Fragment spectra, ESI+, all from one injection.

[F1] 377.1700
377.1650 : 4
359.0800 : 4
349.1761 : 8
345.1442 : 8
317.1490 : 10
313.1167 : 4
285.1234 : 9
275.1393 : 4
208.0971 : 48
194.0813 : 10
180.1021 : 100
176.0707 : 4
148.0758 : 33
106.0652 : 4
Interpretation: Not annotated. Elutes at 6.4 min.

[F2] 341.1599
309.1302 : 23
291.1226 : 10 = C16H19O5+ (loss of CH6O2)
277.1043 : 18
263.1278 : 13 = C15H19O4+ (loss of C2H6O3)
259.0966 : 7 = C15H15O4+ (loss of C2H10O3)
249.1122 : 13 = C14H17O4+ (loss of C3H8O3)
232.1052 : 26
231.1019 : 100 = C14H15O3+
221.1175 : 6 = C13H17O3+
203.1068 : 18 = C13H15O2+
190.0946 : 12
189.0912 : 75 = C12H13O2+
177.0912 : 7 = C11H13O2+
161.0963 : 21 = C11H13O+
Interpretation: Ion C17H25O7+, likely [M+H]+ of C17H24O7; structure open. Confidence 0.93. Elutes at 6.4 min.

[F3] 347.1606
315.1649 : 11
315.1331 : 44
287.1390 : 86 = C16H19N2O3+ (loss of C2H4O2)
283.1077 : 100 = C16H15N2O3+ (loss of C2H8O2)
268.0843 : 27 = C15H12N2O3+•
266.0811 : 10 = C16H12NO3+ (loss of C2H11NO2)
255.1131 : 85 = C15H15N2O2+ (loss of C3H8O3)
241.0980 : 33 = C14H13N2O2+
240.0892 : 27 = C14H12N2O2+•
227.1190 : 24 = C14H15N2O+
212.0919 : 15 = C10H14NO4+
152.0708 : 26 = C8H10NO2+
129.0184 : 19 = C5H5O4+
101.0598 : 13 = C5H9O2+
Interpretation: The ion is C18H23N2O5+. Confidence 0.98. Elutes at 6.4 min.

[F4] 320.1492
303.1218 : 5
285.1116 : 13 = C17H17O4+ (loss of H2O + NH3)
267.1015 : 3
239.1072 : 19 = C16H15O2+ (loss of CH7NO3)
149.0599 : 3
147.0442 : 6 = C9H7O2+
99.0442 : 100 = C5H7O2+
Interpretation: Best ion formula, uncertain: C17H22NO5+. Confidence 0.80. Elutes at 6.5 min.

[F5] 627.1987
583.2092 : 72 = C31H33F2N2O5S+ (loss of CO2)
565.1993 : 100
507.2111 : 48
478.1266 : 5
460.1454 : 5
429.2114 : 6
401.2077 : 32
327.1717 : 5
314.1608 : 5
282.8614 : 11
107.0495 : 31
98.0682 : 4
97.0651 : 18 = C6H9O+
86.0966 : 6 = C5H12N+
Interpretation: C32H33F2N2O7S+ fits the precursor and fragments; [M+H]+ of C32H32F2N2O7S. Structure not assigned. Elutes at 6.5 min.

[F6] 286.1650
286.1649 : 16 = precursor
254.1388 : 100 = C13H20NO4+ (loss of CH4O)
222.1128 : 7 = C12H16NO3+ (loss of C2H8O2)
198.1126 : 9 = C10H16NO3+ (loss of C4H8O2)
194.1178 : 5 = C11H16NO2+ (loss of C3H8O3)
187.0967 : 9 = C9H15O4+ (loss of C5H9NO)
169.0861 : 8 = C9H13O3+
141.0910 : 47 = C8H13O2+
137.0598 : 84 = C8H9O2+
118.0863 : 6 = C5H12NO2+
109.0649 : 28 = C7H9O+
86.0602 : 5 = C4H8NO+
81.0701 : 66 = C6H9+
79.0544 : 4 = C6H7+
Interpretation: The ion is C14H24NO5+. Confidence 1.00. Elutes at 6.5 min.

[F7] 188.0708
188.0708 : 55 = precursor
174.0552 : 48 = C10H8NO2+ (loss of CH2)
160.0758 : 6 = C10H10NO+ (loss of CO)
146.0603 : 100 = C9H8NO+ (loss of C2H2O)
128.0706 : 4
128.0496 : 4 = C9H6N+ (loss of C2H4O2)
107.0493 : 3
Interpretation: The ion is C11H10NO2+. Confidence 1.00. Elutes at 6.5 min.

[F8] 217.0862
217.0868 : 100 = precursor
199.0755 : 37 = C13H11O2+ (loss of H2O)
185.1368 : 55
185.0606 : 41 = C12H9O2+ (loss of CH4O)
181.0649 : 17 = C13H9O+ (loss of 2 H2O)
171.0805 : 66 = C12H11O+ (loss of CH2O2)
157.1420 : 26
157.0650 : 67 = C11H9O+ (loss of C2H4O2)
156.9779 : 14
145.0650 : 21 = C10H9O+ (loss of C3H4O2)
143.0341 : 16
129.0183 : 63
123.0635 : 61
107.0492 : 52 = C7H7O+
Interpretation: The ion is C13H13O3+. Confidence 0.99. Elutes at 6.5 min.

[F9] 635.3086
635.3094 : 100 = precursor
617.3003 : 11
514.2554 : 26 = C27H36N3O7+
426.2027 : 10 = C23H28N3O5+
317.1496 : 13 = C17H21N2O4+
313.1541 : 21 = C18H21N2O3+
304.1417 : 34 = C16H20N2O4+•
303.1335 : 23 = C16H19N2O4+
301.1545 : 85 = C17H21N2O3+
299.1390 : 24 = C17H19N2O3+
285.1232 : 22 = C16H17N2O3+
257.1288 : 22 = C15H17N2O2+
245.1287 : 41 = C14H17N2O2+
164.0709 : 14 = C9H10NO2+
Interpretation: Ion C34H43N4O8+, likely [M+H]+ of C34H42N4O8; structure open. Confidence 0.95. Elutes at 6.6 min.

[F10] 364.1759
364.1793 : 12 = precursor
332.1499 : 83 = C18H22NO5+ (loss of CH4O)
314.1388 : 68 = C18H20NO4+ (loss of CH6O2)
300.1231 : 100 = C17H18NO4+ (loss of C2H8O2)
297.0967 : 11
282.1127 : 32 = C17H16NO3+ (loss of C2H10O3)
272.1286 : 36 = C16H18NO3+ (loss of C3H8O3)
254.1174 : 32 = C16H16NO2+
251.0914 : 20 = C13H15O5+
240.1017 : 10
231.1022 : 13 = C14H15O3+
191.0704 : 11 = C11H11O3+
129.0548 : 16 = C6H9O3+
107.0493 : 10 = C7H7O+
Interpretation: The ion is C19H26NO6+. Confidence 1.00. Elutes at 6.6 min.

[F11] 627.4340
627.4345 : 40 = precursor
595.4072 : 11 = C31H55N4O7+ (loss of CH4O)
369.2389 : 14 = C19H33N2O5+
337.2122 : 15 = C18H29N2O4+
259.2020 : 13 = C13H27N2O3+
242.1754 : 25 = C13H24NO3+
231.0933 : 13 = C4H15N4O7+
228.1598 : 13 = C12H22NO3+
210.1492 : 100 = C12H20NO2+
209.1653 : 15 = C12H21N2O+
182.1543 : 25 = C11H20NO+
128.0707 : 11 = C6H10NO2+
114.0915 : 19 = C6H12NO+
100.1122 : 21 = C6H14N+
Interpretation: Ion C32H59N4O8+, likely [M+H]+ of C32H58N4O8; structure open. Likely class: Fatty Acyls. Confidence 0.98. Elutes at 6.6 min.

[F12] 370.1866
353.1599 : 14 = C18H25O7+ (loss of NH3)
338.1607 : 12 = C17H24NO6+ (loss of CH4O)
335.1491 : 18 = C18H23O6+ (loss of H2O + NH3)
321.1337 : 86 = C17H21O6+ (loss of CH7NO)
307.1538 : 12 = C17H23O5+ (loss of CH5NO2)
293.1385 : 12 = C16H21O5+ (loss of C2H7NO2)
289.1074 : 100 = C16H17O5+ (loss of C2H11NO2)
275.1280 : 15 = C16H19O4+ (loss of C2H9NO3)
261.1128 : 23 = C15H17O4+
257.0812 : 20 = C15H13O4+
229.0863 : 64
201.0912 : 27 = C13H13O2+
187.0754 : 13 = C12H11O2+
107.0492 : 17 = C7H7O+
Interpretation: Ion C18H28NO7+, likely [M+NH4]+ of C18H24O7; structure open. Confidence 0.97. Elutes at 6.7 min.

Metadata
Source given for the study: environmental samples
Acquired on: Q Exactive
Sample: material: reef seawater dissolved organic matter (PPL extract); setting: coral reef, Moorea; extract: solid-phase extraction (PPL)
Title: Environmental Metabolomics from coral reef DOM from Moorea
